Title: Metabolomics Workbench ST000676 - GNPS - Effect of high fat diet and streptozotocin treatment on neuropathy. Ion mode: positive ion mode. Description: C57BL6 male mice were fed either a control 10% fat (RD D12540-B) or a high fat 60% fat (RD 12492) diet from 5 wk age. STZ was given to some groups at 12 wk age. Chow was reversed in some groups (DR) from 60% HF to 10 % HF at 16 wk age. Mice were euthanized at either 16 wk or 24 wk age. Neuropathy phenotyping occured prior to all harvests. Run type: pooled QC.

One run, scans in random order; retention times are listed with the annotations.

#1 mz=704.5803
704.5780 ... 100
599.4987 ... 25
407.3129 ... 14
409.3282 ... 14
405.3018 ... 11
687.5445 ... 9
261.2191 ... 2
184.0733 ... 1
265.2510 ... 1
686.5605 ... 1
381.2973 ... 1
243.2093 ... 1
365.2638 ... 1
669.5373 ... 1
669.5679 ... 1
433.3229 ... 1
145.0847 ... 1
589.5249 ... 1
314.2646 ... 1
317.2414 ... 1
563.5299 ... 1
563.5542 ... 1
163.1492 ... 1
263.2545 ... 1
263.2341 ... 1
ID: Composition C43H78NO6+; not identified further. Class: Glycerolipids. Eluted at 8.33 min.
Assigned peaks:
- 261.2191 = C18H29O+
- 265.2510 = C18H33O+
- 407.3129 = C25H43O4+
- 409.3282 = C25H45O4+
- 599.4987 = C39H67O4+
- 704.5780 = precursor

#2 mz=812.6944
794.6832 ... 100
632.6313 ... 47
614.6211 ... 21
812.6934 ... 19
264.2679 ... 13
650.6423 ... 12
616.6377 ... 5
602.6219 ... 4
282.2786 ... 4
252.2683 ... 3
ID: Composition C48H94NO8+; not identified further. Class: Sphingolipids. Eluted at 8.42 min.
Assigned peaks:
- 264.2679 = C18H34N+
- 602.6219 = C41H80NO+
- 614.6211 = C42H80NO+
- 616.6377 = C42H82NO+
- 632.6313 = C42H82NO2+
- 650.6423 = C42H84NO3+
- 794.6832 = C48H92NO7+
- 812.6934 = precursor

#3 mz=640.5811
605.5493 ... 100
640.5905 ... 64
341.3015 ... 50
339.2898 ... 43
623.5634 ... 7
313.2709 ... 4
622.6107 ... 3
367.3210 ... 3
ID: Ion C39H78NO5+, likely [M+NH4]+ of C39H74O5; structure open. Class: Glycerolipids. Eluted at 8.41 min.
Assigned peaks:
- 339.2898 = C21H39O3+
- 605.5493 = C39H73O4+
- 623.5634 = C39H75O5+
- 640.5905 = precursor

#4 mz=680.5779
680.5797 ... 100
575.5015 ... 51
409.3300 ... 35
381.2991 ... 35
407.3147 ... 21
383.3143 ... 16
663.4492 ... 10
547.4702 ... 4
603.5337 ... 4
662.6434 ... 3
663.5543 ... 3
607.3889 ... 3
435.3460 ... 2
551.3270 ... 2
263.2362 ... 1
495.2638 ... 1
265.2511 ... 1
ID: Level 3: TG 38:2 | C41H74O6 | [M+NH4]+. Eluted at 8.50 min.
Assigned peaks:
- 381.2991 = C23H41O4+
- 383.3143 = C23H43O4+
- 407.3147 = C25H43O4+
- 409.3300 = C25H45O4+
- 435.3460 = C27H47O4+
- 547.4702 = C35H63O4+
- 575.5015 = C37H67O4+
- 603.5337 = C39H71O4+
- 663.5543 = C41H75O6+
- 680.5797 = precursor

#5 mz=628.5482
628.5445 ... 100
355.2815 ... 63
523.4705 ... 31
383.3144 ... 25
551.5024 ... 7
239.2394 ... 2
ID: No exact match. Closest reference: TG 38:0 ([M+NH4]+ 684.6137), shifted by -56.0626 (-C4H8). Formula C37H70O6, [M+NH4]+. The link is tentative. Eluted at 8.37 min.
Assigned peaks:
- 355.2815 = C21H39O4+
- 383.3144 = C23H43O4+
- 523.4705 = C33H63O4+
- 551.5024 = C35H67O4+
- 628.5445 = precursor

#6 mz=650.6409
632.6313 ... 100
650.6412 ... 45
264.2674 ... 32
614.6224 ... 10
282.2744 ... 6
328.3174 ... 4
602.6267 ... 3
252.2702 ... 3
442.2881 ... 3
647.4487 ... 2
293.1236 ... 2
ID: Ion C42H84NO3+, likely [M+H]+ of C42H83NO3; structure open. Class: Sphingolipids. Eluted at 9.00 min.
Assigned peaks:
- 264.2674 = C18H34N+
- 614.6224 = C42H80NO+
- 632.6313 = C42H82NO2+
- 650.6412 = precursor

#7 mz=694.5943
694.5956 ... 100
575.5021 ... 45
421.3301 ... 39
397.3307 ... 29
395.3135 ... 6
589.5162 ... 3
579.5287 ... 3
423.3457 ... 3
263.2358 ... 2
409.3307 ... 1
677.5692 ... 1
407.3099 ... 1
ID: Ion C42H80NO6+, likely [M+NH4]+ of C42H76O6; structure open. Class: Glycerolipids. Eluted at 8.75 min.
Assigned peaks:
- 263.2358 = C18H31O+
- 395.3135 = C24H43O4+
- 397.3307 = C24H45O4+
- 421.3301 = C26H45O4+
- 423.3457 = C26H47O4+
- 575.5021 = C37H67O4+
- 589.5162 = C38H69O4+
- 694.5956 = precursor

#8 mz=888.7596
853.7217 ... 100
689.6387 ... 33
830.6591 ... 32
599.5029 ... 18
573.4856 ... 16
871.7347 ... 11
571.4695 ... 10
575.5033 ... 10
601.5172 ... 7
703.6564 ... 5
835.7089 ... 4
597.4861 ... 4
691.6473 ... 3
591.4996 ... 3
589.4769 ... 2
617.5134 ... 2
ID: Ion C55H102NO7+, likely [M+NH4]+ of C55H98O7; structure open. Class: Glycerolipids. Eluted at 8.98 min.
Assigned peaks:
- 571.4695 = C37H63O4+
- 573.4856 = C37H65O4+
- 575.5033 = C37H67O4+
- 599.5029 = C39H67O4+
- 601.5172 = C39H69O4+
- 689.6387 = C45H85O4+
- 703.6564 = C46H87O4+
- 853.7217 = C55H97O6+
- 871.7347 = C55H99O7+

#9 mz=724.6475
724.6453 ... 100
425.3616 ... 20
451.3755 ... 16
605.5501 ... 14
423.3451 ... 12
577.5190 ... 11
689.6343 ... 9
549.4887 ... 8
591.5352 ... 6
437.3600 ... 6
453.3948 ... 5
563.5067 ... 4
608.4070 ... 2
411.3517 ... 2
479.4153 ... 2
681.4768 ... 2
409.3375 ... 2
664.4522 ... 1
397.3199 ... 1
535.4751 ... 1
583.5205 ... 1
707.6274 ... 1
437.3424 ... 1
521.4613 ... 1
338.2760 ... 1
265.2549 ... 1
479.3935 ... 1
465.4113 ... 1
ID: Composition C44H86NO6+; not identified further. Eluted at 9.38 min.
Assigned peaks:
- 423.3451 = C26H47O4+
- 425.3616 = C26H49O4+
- 437.3600 = C27H49O4+
- 451.3755 = C28H51O4+
- 453.3948 = C28H53O4+
- 549.4887 = C35H65O4+
- 577.5190 = C37H69O4+
- 591.5352 = C38H71O4+
- 605.5501 = C39H73O4+
- 689.6343 = C44H83NO4+•
- 724.6453 = precursor

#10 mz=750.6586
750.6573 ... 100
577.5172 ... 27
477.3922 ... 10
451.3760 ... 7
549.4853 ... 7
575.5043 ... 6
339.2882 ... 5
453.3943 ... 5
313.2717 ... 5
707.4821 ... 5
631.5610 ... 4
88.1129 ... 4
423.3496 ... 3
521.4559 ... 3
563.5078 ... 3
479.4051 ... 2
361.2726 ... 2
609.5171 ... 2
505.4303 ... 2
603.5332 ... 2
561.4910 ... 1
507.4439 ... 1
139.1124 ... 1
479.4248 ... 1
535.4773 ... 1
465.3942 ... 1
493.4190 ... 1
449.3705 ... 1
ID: Composition C46H88NO6+; not identified further. Class: Glycerolipids. Eluted at 9.47 min.
Assigned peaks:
- 139.1124 = C9H15O+
- 313.2717 = C19H37O3+
- 339.2882 = C21H39O3+
- 361.2726 = C23H37O3+
- 451.3760 = C28H51O4+
- 453.3943 = C28H53O4+
- 465.3942 = C29H53O4+
- 477.3922 = C30H53O4+
- 521.4559 = C33H61O4+
- 549.4853 = C35H65O4+
- 575.5043 = C37H67O4+
- 577.5172 = C37H69O4+
- 603.5332 = C39H71O4+
- 631.5610 = C41H75O4+
- 750.6573 = precursor

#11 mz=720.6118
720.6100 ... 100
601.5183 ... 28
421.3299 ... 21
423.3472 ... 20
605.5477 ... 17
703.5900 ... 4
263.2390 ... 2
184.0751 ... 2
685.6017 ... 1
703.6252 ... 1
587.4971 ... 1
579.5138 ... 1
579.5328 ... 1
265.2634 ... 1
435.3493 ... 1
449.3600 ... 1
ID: triacylglycerol; TG 41:3; C44H78O6; [M+NH4]+. Eluted at 8.75 min.
Assigned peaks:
- 421.3299 = C26H45O4+
- 423.3472 = C26H47O4+
- 601.5183 = C39H69O4+
- 605.5477 = C39H73O4+
- 703.5900 = C44H79O6+
- 720.6100 = precursor

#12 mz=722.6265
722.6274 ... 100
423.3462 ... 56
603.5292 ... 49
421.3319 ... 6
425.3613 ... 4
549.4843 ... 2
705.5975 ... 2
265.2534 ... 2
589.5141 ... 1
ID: Ion C44H84NO6+, likely [M+NH4]+ of C44H80O6; structure open. Class: Glycerolipids. Eluted at 9.13 min.
Assigned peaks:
- 421.3319 = C26H45O4+
- 423.3462 = C26H47O4+
- 425.3613 = C26H49O4+
- 549.4843 = C35H65O4+
- 722.6274 = precursor
